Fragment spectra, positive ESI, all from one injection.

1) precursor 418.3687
{81.0702, 60} C6H9+
{83.0857, 40}
{91.0544, 157} C7H7+
{93.0701, 422} C7H9+
{95.0857, 199} C7H11+
{97.1015, 38}
{109.1014, 127} C8H13+
{110.0967, 81} C7H12N+
{111.0807, 68} C7H11O+
{119.0858, 341} C9H11+
{136.1124, 340} C9H14N+
{137.0964, 191} C9H13O+
{154.1230, 1000} C9H16NO+
{282.2797, 106} C18H36NO+
Call: Ion formula probably C27H48NO2+. Confidence 0.60. Eluted at 12.1 min.

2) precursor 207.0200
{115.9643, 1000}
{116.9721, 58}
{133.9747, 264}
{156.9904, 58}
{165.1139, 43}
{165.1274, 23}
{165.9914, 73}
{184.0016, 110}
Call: No confident match or formula. Eluted at 13.1 min.

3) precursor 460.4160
{81.0702, 105} C6H9+
{91.0543, 88} C7H7+
{93.0701, 1000} C7H9+
{95.0856, 61} C7H11+
{98.0964, 68} C6H12N+
{105.0700, 79} C8H9+
{107.0854, 100} C8H11+
{109.1012, 83} C8H13+
{110.0967, 230} C7H12N+
{133.1014, 887} C10H13+
{150.1281, 143} C10H16N+
{151.1122, 501} C10H15O+
{168.1388, 468} C10H18NO+
{310.3103, 137} C20H40NO+
Call: Ion formula C30H54NO2+; adduct and structure open. Confidence 0.97. Eluted at 12.3 min.

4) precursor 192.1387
{91.0545, 21}
{100.0757, 60} C5H10NO+ loss of C7H8
{119.0494, 1000} C8H7O+ loss of C4H11N
{123.9645, 33}
{128.0194, 104}
{192.1386, 793} C12H18NO+ precursor
Call: Ion formula C12H18NO+; adduct and structure open. Class: Benzene and substituted derivatives. Confidence 1.00. Eluted at 13.3 min.

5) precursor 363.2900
{81.0701, 304} C6H9+
{95.0858, 456} C7H11+
{105.0703, 241} C8H9+
{107.0858, 334} C8H11+
{109.1015, 367} C8H13+
{121.1017, 479} C9H13+
{123.1171, 243} C9H15+
{133.1016, 359} C10H13+
{137.1327, 245} C10H17+
{147.1172, 271} C11H15+
{161.1336, 259} C12H17+
{163.1489, 320} C12H19+
{313.2879, 454}
{331.2640, 1000} C22H35O2+ loss of CH4O
Call: Ion formula C23H39O3+; adduct and structure open. Confidence 0.99. Eluted at 11.4 min.

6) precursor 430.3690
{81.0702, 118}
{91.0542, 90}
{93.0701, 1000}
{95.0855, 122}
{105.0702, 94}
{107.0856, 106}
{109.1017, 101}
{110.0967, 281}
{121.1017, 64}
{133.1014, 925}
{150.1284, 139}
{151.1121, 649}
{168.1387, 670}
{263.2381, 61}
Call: Unknown. Eluted at 11.5 min.

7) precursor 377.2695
{81.0701, 31}
{85.0651, 177} C5H9O+
{95.0855, 29}
{135.1169, 63} C10H15+
{151.0755, 31}
{153.1277, 35}
{191.1067, 99} C12H15O2+
{193.1221, 34}
{231.1597, 41} C12H23O4+
{261.1853, 1000} C17H25O2+
{293.2108, 28}
{336.2443, 30}
{345.2433, 118} C22H33O3+ loss of CH4O
{377.2649, 94} C23H37O4+ precursor
Call: Ion formula C23H37O4+; adduct and structure open. Confidence 0.99. Eluted at 11.3 min.

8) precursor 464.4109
{81.0703, 146} C6H9+
{83.0859, 51} C6H11+
{91.0545, 238} C7H7+
{93.0702, 278} C7H9+
{110.0967, 49} C7H12N+
{119.0858, 906} C9H11+
{121.1018, 84} C9H13+
{123.1171, 48} C9H15+
{125.0968, 123} C8H13O+
{136.1123, 1000} C9H14N+
{151.1122, 268} C10H15O+
{168.1386, 940} C10H18NO+
{200.1650, 531} C11H22NO2+
{432.3852, 143} C28H50NO2+ loss of CH4O
Call: Ion C29H54NO3+, likely [M+H]+ of C29H53NO3; structure open. Confidence 0.91. Eluted at 12.2 min.

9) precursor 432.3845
{81.0701, 68} C6H9+
{91.0544, 80} C7H7+
{93.0700, 1000} C7H9+
{98.0965, 50} C6H12N+
{105.0700, 58} C8H9+
{107.0857, 45} C8H11+
{110.0966, 183} C7H12N+
{133.1013, 772} C10H13+
{150.1280, 132} C10H16N+
{151.1119, 596} C10H15O+
{168.1385, 316} C10H18NO+
{247.2424, 43} C18H31+
{265.2530, 43} C18H33O+
{282.2791, 148} C18H36NO+
Call: Ion C28H50NO2+, likely [M+H]+ of C28H49NO2; structure open. Confidence 0.77. Eluted at 11.7 min.

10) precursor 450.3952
{95.0857, 35}
{109.1014, 110} C8H13+
{119.0857, 28}
{137.0964, 43} C9H13O+
{154.1230, 649} C9H16NO+
{186.1492, 1000} C10H20NO2+
{418.3679, 25}
Call: Ion formula C28H52NO3+; adduct and structure open. Class: Fatty Acyls. Confidence 1.00. Eluted at 12.0 min.

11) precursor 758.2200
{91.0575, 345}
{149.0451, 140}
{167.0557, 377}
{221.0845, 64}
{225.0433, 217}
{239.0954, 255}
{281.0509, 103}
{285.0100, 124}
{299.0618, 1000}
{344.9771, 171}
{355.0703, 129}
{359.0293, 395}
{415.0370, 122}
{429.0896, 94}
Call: Unknown. Eluted at 12.8 min.

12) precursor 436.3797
{81.0703, 26} C6H9+
{87.0443, 21} C4H7O2+
{91.0544, 23} C7H7+
{93.0701, 33} C7H9+
{95.0857, 60} C7H11+
{109.1014, 187} C8H13+
{111.1170, 27} C8H15+
{119.0858, 54}
{136.1124, 30}
{137.0964, 64}
{154.1230, 986} C9H16NO+
{172.1336, 1000} C9H18NO2+
{418.3691, 65}
Call: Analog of FA 18:1 amide of gamma-aminobutyric acid; mass difference +68.0626, +C5H8. Ion C27H50NO3+, neutral C27H49NO3. The scaffold is a hypothesis. Eluted at 11.4 min.

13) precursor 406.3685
{91.0544, 171} C7H7+
{93.0701, 304} C7H9+
{95.0857, 42} C7H11+
{110.0969, 61} C7H12N+
{119.0857, 772} C9H11+
{123.0805, 30}
{125.0962, 52} C8H13O+
{136.1124, 1000} C9H14N+
{138.1278, 40}
{142.1232, 43} C8H16NO+
{151.1121, 331} C10H15O+
{168.1386, 506} C10H18NO+
{256.2642, 107} C16H34NO+
{374.3426, 63} C25H44NO+ loss of CH4O
Call: Ion formula C26H48NO2+; adduct and structure open. Confidence 0.98. Eluted at 12.1 min.

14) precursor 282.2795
{81.0701, 261} C6H9+
{83.0858, 550} C6H11+
{95.0856, 393} C7H11+
{97.1013, 492} C7H13+
{107.0859, 172} C8H11+
{109.1015, 194} C8H13+
{111.1172, 279} C8H15+
{114.0914, 226} C6H12NO+
{121.1013, 209} C9H13+
{135.1171, 308} C10H15+
{149.1329, 245} C11H17+
{247.2423, 381} C18H31+ loss of H2O + NH3
{265.2529, 382} C18H33O+ loss of NH3
{282.2789, 1000} C18H36NO+ precursor
Call: Ion formula C18H36NO+; adduct and structure open. Class: Fatty Acyls. Possibly formed in the source. Confidence 1.00. Eluted at 12.2 min.

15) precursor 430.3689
{81.0701, 131} C6H9+
{91.0542, 87} C7H7+
{93.0701, 1000} C7H9+
{95.0857, 101} C7H11+
{98.0967, 70} C6H12N+
{105.0701, 78} C8H9+
{107.0857, 56} C8H11+
{109.1014, 99} C8H13+
{110.0967, 153} C7H12N+
{133.1014, 874} C10H13+
{150.1281, 123} C10H16N+
{151.1120, 590} C10H15O+
{168.1386, 372} C10H18NO+
{263.2365, 57} C18H31O+
Call: Ion formula C28H48NO2+; adduct and structure open. Confidence 1.00. Eluted at 11.4 min.

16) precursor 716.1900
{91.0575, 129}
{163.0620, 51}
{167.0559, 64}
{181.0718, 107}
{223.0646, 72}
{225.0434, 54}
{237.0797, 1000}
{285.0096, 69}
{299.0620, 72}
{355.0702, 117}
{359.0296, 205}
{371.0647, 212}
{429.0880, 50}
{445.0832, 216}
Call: No confident match or formula. Eluted at 12.5 min.

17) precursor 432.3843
{81.0702, 47} C6H9+
{91.0544, 252} C7H7+
{93.0701, 391} C7H9+
{95.0857, 60} C7H11+
{107.0859, 30}
{109.0651, 35}
{110.0966, 41} C7H12N+
{119.0858, 861} C9H11+
{125.0965, 31}
{136.1124, 1000} C9H14N+
{138.1279, 48} C9H16N+
{151.1121, 344} C10H15O+
{168.1387, 402} C10H18NO+
{400.3580, 91} C27H46NO+ loss of CH4O
Call: Ion C28H50NO2+, likely [M+H]+ of C28H49NO2; structure open. Confidence 0.73. Eluted at 12.1 min.

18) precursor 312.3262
{85.1014, 16} C6H13+
{88.0759, 69} C4H10NO+
{90.9768, 15}
{102.0915, 47} C5H12NO+
{107.9671, 15}
{116.1073, 12} C6H14NO+
{312.3272, 1000} C20H42NO+ precursor
Call: Ion C20H42NO+, likely [M+H]+ of C20H41NO; structure open. Confidence 0.99. Eluted at 12.4 min.
Candidates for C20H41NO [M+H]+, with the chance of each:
  Icosanamide, CCCCCCCCCCCCCCCCCCCC(N)=O (22%)
  N-octadecylacetamide, CCCCCCCCCCCCCCCCCCNC(C)=O (4%)
  not listed (74%)

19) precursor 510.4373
{81.0702, 52} C6H9+
{83.0857, 50} C6H11+
{85.1015, 153} C6H13+
{89.0599, 1000}
{97.1013, 50} C7H13+
{105.0701, 52} C8H9+
{109.1017, 46} C8H13+
{133.0862, 633}
{133.1015, 117} C10H13+
{157.0867, 49} C8H13O3+
{177.1126, 180}
{283.1764, 167} C12H27O7+
{385.2914, 56}
{493.4106, 146} C27H57O7+ loss of NH3
Call: Ion C27H60NO7+, likely [M+NH4]+ of C27H56O7; structure open. Confidence 0.95. Eluted at 11.6 min.
Candidates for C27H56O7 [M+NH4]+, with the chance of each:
  CCCCCCCCCCCCCCCOCCOCCOCCOCCOCCOCCO (50%)
  not listed (50%)

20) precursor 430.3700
{81.0701, 64} C6H9+
{91.0544, 186} C7H7+
{93.0701, 419} C7H9+
{95.0858, 82} C7H11+
{107.0857, 48} C8H11+
{109.1014, 47} C8H13+
{110.0966, 57} C7H12N+
{119.0858, 788} C9H11+
{121.1012, 52} C9H13+
{136.1124, 1000} C9H14N+
{138.1279, 73} C9H16N+
{151.1120, 323} C10H15O+
{168.1387, 524} C10H18NO+
{398.3432, 103} C27H44NO+ loss of CH4O
Call: Ion formula C28H48NO2+; adduct and structure open. Confidence 1.00. Eluted at 11.7 min.

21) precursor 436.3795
{81.0702, 29}
{95.0857, 224} C7H11+
{97.1014, 112} C7H13+
{112.1122, 33}
{122.0967, 23}
{123.0807, 55} C8H11O+
{140.1073, 542} C8H14NO+
{172.1336, 1000} C9H18NO2+
Call: Ion C27H50NO3+, likely [M+H]+ of C27H49NO3; structure open. Confidence 0.97. Eluted at 11.8 min.

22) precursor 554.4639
{85.1016, 174} C6H13+
{87.0443, 53} C4H7O2+
{89.0600, 1000}
{91.0574, 46}
{97.1014, 59} C7H13+
{111.1171, 57} C8H15+
{117.0912, 46} C6H13O2+
{133.0862, 605}
{177.1128, 194}
{299.2946, 67} C19H39O2+
{327.2017, 115} C14H31O8+
{418.9963, 95}
{447.3464, 50}
{537.4373, 129} C29H61O8+ loss of NH3
Call: Ion C29H64NO8+, likely [M+NH4]+ of C29H60O8; structure open. Class: Organooxygen compounds. Confidence 0.97. Eluted at 11.6 min.
Candidates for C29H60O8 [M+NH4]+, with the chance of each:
  CCCCCCCCCCCCCCCOCCOCCOCCOCCOCCOCCOCCO (48%)
  not listed (52%)

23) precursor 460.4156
{81.0701, 42} C6H9+
{91.0544, 222} C7H7+
{93.0700, 371} C7H9+
{95.0857, 54} C7H11+
{109.1013, 33}
{110.0966, 36}
{119.0857, 826} C9H11+
{121.1016, 29}
{125.0962, 36}
{136.1123, 1000} C9H14N+
{138.1279, 44} C9H16N+
{151.1120, 356} C10H15O+
{168.1386, 421} C10H18NO+
{428.3888, 77} C29H50NO+ loss of CH4O
Call: Ion formula C30H54NO2+; adduct and structure open. Confidence 0.97. Eluted at 13.0 min.

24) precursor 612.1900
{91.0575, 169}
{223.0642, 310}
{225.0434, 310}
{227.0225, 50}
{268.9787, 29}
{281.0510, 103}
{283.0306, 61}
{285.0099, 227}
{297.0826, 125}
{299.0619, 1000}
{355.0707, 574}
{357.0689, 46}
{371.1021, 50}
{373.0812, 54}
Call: Unassigned. Eluted at 12.4 min.

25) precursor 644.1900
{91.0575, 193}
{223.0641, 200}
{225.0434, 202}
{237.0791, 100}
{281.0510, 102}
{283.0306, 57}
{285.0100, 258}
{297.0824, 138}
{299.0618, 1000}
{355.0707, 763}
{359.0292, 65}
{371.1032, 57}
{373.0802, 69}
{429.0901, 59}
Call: Unknown. Eluted at 11.3 min.

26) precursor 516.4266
{93.0700, 97} C7H9+
{95.0858, 89} C7H11+
{105.0700, 89} C8H9+
{107.0856, 93} C8H11+
{111.1170, 561} C8H15+
{131.0857, 152} C10H11+
{145.1015, 182} C11H13+
{159.1170, 92} C12H15+
{161.1328, 305} C12H17+
{187.1484, 1000} C14H19+
{189.1642, 112} C14H21+
{199.1697, 162} C12H23O2+
{219.1749, 148} C15H23O+
{236.2016, 192} C15H26NO+
Call: Ion formula probably C29H58NO6+. This ion alone may not settle the call. Confidence 0.86. Eluted at 12.0 min.

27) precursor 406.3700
{81.0702, 60} C6H9+
{93.0701, 1000} C7H9+
{105.0699, 58} C8H9+
{109.1015, 52} C8H13+
{110.0968, 155} C7H12N+
{124.1122, 59} C8H14N+
{125.0965, 71} C8H13O+
{133.1014, 816} C10H13+
{142.1231, 134} C8H16NO+
{150.1284, 84} C10H16N+
{151.1120, 504} C10H15O+
{168.1387, 327} C10H18NO+
{256.2638, 655} C16H34NO+
{365.2895, 61}
Call: Ion formula C26H48NO2+; adduct and structure open. Confidence 0.96. Eluted at 11.7 min.

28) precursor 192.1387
{100.0759, 54} C5H10NO+ loss of C7H8
{119.0494, 1000} C8H7O+ loss of C4H11N
{192.1385, 809} C12H18NO+ precursor
Call: Ion formula C12H18NO+; adduct and structure open. Class: Benzene and substituted derivatives. Confidence 1.00. Eluted at 14.3 min.

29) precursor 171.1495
{83.0857, 241} C6H11+ loss of C3H8N2O
{88.9528, 185}
{89.0711, 729} C3H9N2O+ loss of C6H10
{93.0700, 61} C7H9+ loss of C2H10N2O
{97.0647, 64} C6H9O+ loss of C3H10N2
{107.0856, 93} C8H11+ loss of CH8N2O
{111.0441, 143}
{111.0807, 67} C7H11O+ loss of C2H8N2
{125.0599, 82}
{125.0960, 83} C8H13O+ loss of CH6N2
{139.0390, 47}
{153.0547, 62}
{153.0912, 54}
{171.1494, 1000} C9H19N2O+ precursor
Call: Ion C9H19N2O+, likely [M+H]+ of C9H18N2O; structure open. Confidence 0.95. Eluted at 13.8 min.

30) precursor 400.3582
{91.0544, 135} C7H7+
{93.0701, 105} C7H9+
{119.0858, 1000} C9H11+
{136.1124, 311} C9H14N+
{282.2792, 21}
Call: Ion formula C27H46NO+; adduct and structure open. Confidence 1.00. Eluted at 12.1 min.

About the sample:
Source given for the study: environmental samples
Mass spectrometer: Q Exactive
Study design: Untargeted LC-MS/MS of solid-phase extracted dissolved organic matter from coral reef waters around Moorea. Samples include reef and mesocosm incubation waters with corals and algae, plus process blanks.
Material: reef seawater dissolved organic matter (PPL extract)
Extract: solid-phase extraction (PPL)
Setting: coral reef, Moorea
Dataset: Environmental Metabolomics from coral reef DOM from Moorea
